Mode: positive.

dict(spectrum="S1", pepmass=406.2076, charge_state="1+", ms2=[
    (269.138, 216, "C14H21O5+"),
    (209.117, 148, "C12H17O3+"),
    (150.100, 115),
    (149.096, 999, "C10H13O+"),
    (133.101, 135),
    (131.086, 886, "C10H11+"),
    (107.086, 365, "C8H11+"),
    (105.070, 212, "C8H9+"),
    (95.050, 212, "C6H7O+"),
    (93.070, 127, "C7H9+"),
    (91.055, 169, "C7H7+"),
    (89.060, 126, "C4H9O2+"),
    (81.070, 126, "C6H9+"),
    (79.055, 150, "C6H7+")
])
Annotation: Ion C18H32NO9+, likely [M+NH4]+ of C18H28O9; structure open. Observed at 213 s.
Structure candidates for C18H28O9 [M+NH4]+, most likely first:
CC(=O)OCC(OC(C)=O)C1(C)CCC(C(C)(COC(C)=O)OC(C)=O)O1 0.11
none of these 0.89

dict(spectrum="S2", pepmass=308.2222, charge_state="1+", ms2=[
    (308.221, 999, "C18H30NO3+ precursor"),
    (291.214, 70),
    (291.191, 31),
    (290.211, 368, "C18H28NO2+ loss of H2O"),
    (273.184, 48),
    (125.096, 27, "C8H13O+"),
    (121.101, 23, "C9H13+"),
    (119.086, 26, "C9H11+"),
    (107.086, 33, "C8H11+"),
    (105.070, 23, "C8H9+"),
    (95.086, 32, "C7H11+"),
    (93.070, 31, "C7H9+"),
    (81.071, 45),
    (79.056, 22)
])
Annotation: Ion formula C18H30NO3+; adduct and structure open. Observed at 214 s.

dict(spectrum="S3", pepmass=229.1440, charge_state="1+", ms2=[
    (229.143, 452, "C12H21O4+ precursor"),
    (173.117, 306, "C9H17O3+ loss of C3H4O"),
    (155.107, 109, "C9H15O2+ loss of C3H6O2"),
    (137.096, 56, "C9H13O+ loss of C3H8O3"),
    (119.086, 83, "C9H11+"),
    (111.081, 46, "C7H11O+"),
    (110.105, 101),
    (109.101, 999, "C8H13+"),
    (95.086, 57, "C7H11+"),
    (91.055, 41, "C7H7+"),
    (83.086, 55, "C6H11+"),
    (81.070, 76, "C6H9+")
])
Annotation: Ion C12H21O4+, likely [M+H]+ of C12H20O4; structure open. Observed at 215 s.

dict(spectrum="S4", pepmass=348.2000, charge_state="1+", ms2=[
    (271.154, 149, "C14H23O5+ loss of C2H7NO2"),
    (212.136, 101),
    (211.133, 641, "C12H19O3+"),
    (152.115, 93),
    (151.112, 630, "C10H15O+"),
    (134.105, 81),
    (133.101, 609),
    (109.101, 91, "C8H13+"),
    (107.086, 154, "C8H11+"),
    (105.070, 139, "C8H9+"),
    (97.065, 260, "C6H9O+"),
    (93.070, 999, "C7H9+"),
    (91.055, 195, "C7H7+"),
    (81.070, 142, "C6H9+")
])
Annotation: Ion C16H30NO7+, likely [M+NH4]+ of C16H26O7; structure open. Observed at 217 s.

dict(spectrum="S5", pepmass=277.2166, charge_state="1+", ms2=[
    (277.216, 999, "C18H29O2+ precursor"),
    (219.099, 243),
    (149.132, 240, "C11H17+"),
    (140.115, 291),
    (139.112, 731, "C9H15O+"),
    (135.117, 353, "C10H15+"),
    (121.101, 469, "C9H13+"),
    (109.101, 294, "C8H13+"),
    (107.086, 401, "C8H11+"),
    (105.070, 304, "C8H9+"),
    (95.086, 544, "C7H11+"),
    (93.070, 585, "C7H9+"),
    (81.070, 707, "C6H9+"),
    (79.055, 280, "C6H7+")
])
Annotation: Formula only (level 4): ion C18H29O2+; adduct uncertain. Observed at 220 s.

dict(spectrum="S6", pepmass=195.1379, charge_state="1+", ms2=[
    (195.138, 475, "C12H19O2+ precursor"),
    (177.127, 235, "C12H17O+ loss of H2O"),
    (159.117, 322, "C12H15+ loss of 2 H2O"),
    (149.132, 387, "C11H17+ loss of CH2O2"),
    (135.117, 563, "C10H15+ loss of C2H4O2"),
    (133.101, 486),
    (131.086, 182, "C10H11+ loss of C2H8O2"),
    (117.070, 176, "C9H9+ loss of C3H10O2"),
    (107.086, 336, "C8H11+ loss of C4H8O2"),
    (95.086, 380, "C7H11+"),
    (93.070, 654, "C7H9+"),
    (91.055, 320, "C7H7+"),
    (81.070, 999, "C6H9+"),
    (79.055, 302, "C6H7+")
])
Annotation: Ion formula C12H19O2+; adduct and structure open. Observed at 224 s.

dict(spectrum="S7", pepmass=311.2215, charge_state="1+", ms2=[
    (311.220, 241, "C18H31O4+ precursor"),
    (295.225, 255),
    (293.210, 386, "C18H29O3+ loss of H2O"),
    (277.216, 447),
    (147.117, 222, "C11H15+"),
    (139.112, 360, "C9H15O+"),
    (121.101, 413, "C9H13+"),
    (111.081, 999, "C7H11O+"),
    (109.101, 394, "C8H13+"),
    (107.086, 300, "C8H11+"),
    (95.086, 381, "C7H11+"),
    (93.070, 346, "C7H9+"),
    (83.086, 742, "C6H11+"),
    (81.070, 424, "C6H9+")
])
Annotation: Ion formula C18H31O4+; adduct and structure open. Class: Fatty Acyls. Observed at 224 s.

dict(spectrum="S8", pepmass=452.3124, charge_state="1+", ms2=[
    (452.312, 999, "C24H42N3O5+ precursor"),
    (408.323, 27),
    (407.310, 71),
    (406.306, 221, "C23H40N3O3+ loss of CH2O2"),
    (156.077, 303, "C6H10N3O2+"),
    (125.096, 38),
    (112.087, 58, "C5H10N3+"),
    (111.075, 25),
    (110.072, 480, "C5H8N3+"),
    (107.086, 23),
    (97.102, 41),
    (95.061, 54, "C5H7N2+"),
    (83.061, 27, "C4H7N2+"),
    (81.070, 23, "C6H9+")
])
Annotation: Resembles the [M+H]+ spectrum of FA 18:2 amide of histidine (m/z 418.3064); the precursor differs by +H2O2. So [M+H]+ of C24H41N3O5. Treat the relationship as a lead only. Observed at 227 s.

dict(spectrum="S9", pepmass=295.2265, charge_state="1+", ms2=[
    (278.219, 287),
    (277.216, 999, "C18H29O2+ loss of H2O"),
    (151.112, 328, "C10H15O+"),
    (135.117, 333, "C10H15+"),
    (133.101, 294),
    (121.101, 337, "C9H13+"),
    (109.101, 377, "C8H13+"),
    (107.086, 374, "C8H11+"),
    (105.070, 282, "C8H9+"),
    (99.081, 310, "C6H11O+"),
    (95.086, 574, "C7H11+"),
    (93.070, 479, "C7H9+"),
    (83.086, 282, "C6H11+"),
    (81.070, 570, "C6H9+")
])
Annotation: C18H30O3, [M+H]+: FA 18:3;O or an isomer (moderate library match). Observed at 231 s.

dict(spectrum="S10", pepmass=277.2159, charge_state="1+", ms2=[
    (277.216, 999, "C18H29O2+ precursor"),
    (149.132, 267, "C11H17+"),
    (147.117, 190, "C11H15+"),
    (135.117, 424, "C10H15+"),
    (133.101, 209),
    (121.101, 366, "C9H13+"),
    (109.101, 296, "C8H13+"),
    (107.086, 421, "C8H11+"),
    (105.070, 278, "C8H9+"),
    (95.086, 550, "C7H11+"),
    (93.070, 659, "C7H9+"),
    (91.055, 196, "C7H7+"),
    (81.070, 596, "C6H9+"),
    (79.055, 348, "C6H7+")
])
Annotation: The ion is best explained as C18H29O2+. Co-elutes with S9, which gives this ion as a fragment: possibly formed in the source. Observed at 231 s.

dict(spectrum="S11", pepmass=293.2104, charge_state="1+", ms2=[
    (293.209, 578, "C18H29O3+ precursor"),
    (275.200, 482, "C18H27O2+ loss of H2O"),
    (235.132, 999, "C14H19O3+ loss of C4H10"),
    (175.112, 738, "C12H15O+"),
    (151.112, 332, "C10H15O+"),
    (137.096, 249, "C9H13O+"),
    (133.101, 479),
    (131.085, 302, "C10H11+"),
    (119.086, 267, "C9H11+"),
    (105.070, 367, "C8H9+"),
    (95.086, 379, "C7H11+"),
    (93.070, 304, "C7H9+"),
    (91.055, 257, "C7H7+"),
    (81.070, 363, "C6H9+")
])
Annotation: Level 4: C18H28O3 | [M+H]+. Observed at 233 s.

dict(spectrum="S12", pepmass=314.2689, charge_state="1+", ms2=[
    (314.268, 245, "C18H36NO3+ precursor"),
    (279.231, 110, "C18H31O2+ loss of H2O + NH3"),
    (200.164, 87, "C11H22NO2+"),
    (135.117, 62, "C10H15+"),
    (121.101, 63, "C9H13+"),
    (114.128, 213),
    (107.086, 58, "C8H11+"),
    (101.116, 77),
    (100.112, 999),
    (95.086, 91, "C7H11+"),
    (93.070, 72, "C7H9+"),
    (86.097, 175),
    (83.086, 56, "C6H11+"),
    (81.070, 85, "C6H9+")
])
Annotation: Ion formula C18H36NO3+; adduct and structure open. Observed at 237 s.

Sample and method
Sample origin: Homo sapiens
MS platform: Q Exactive
Preparation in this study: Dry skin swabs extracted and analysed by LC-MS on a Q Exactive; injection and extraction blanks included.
Time: 12 days since placement
Material: skin swab, left hip (dry swab)
Clinical group: post rupture
Data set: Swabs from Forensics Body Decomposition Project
Keywords: Corpse, Swab, Decomposition
MassIVE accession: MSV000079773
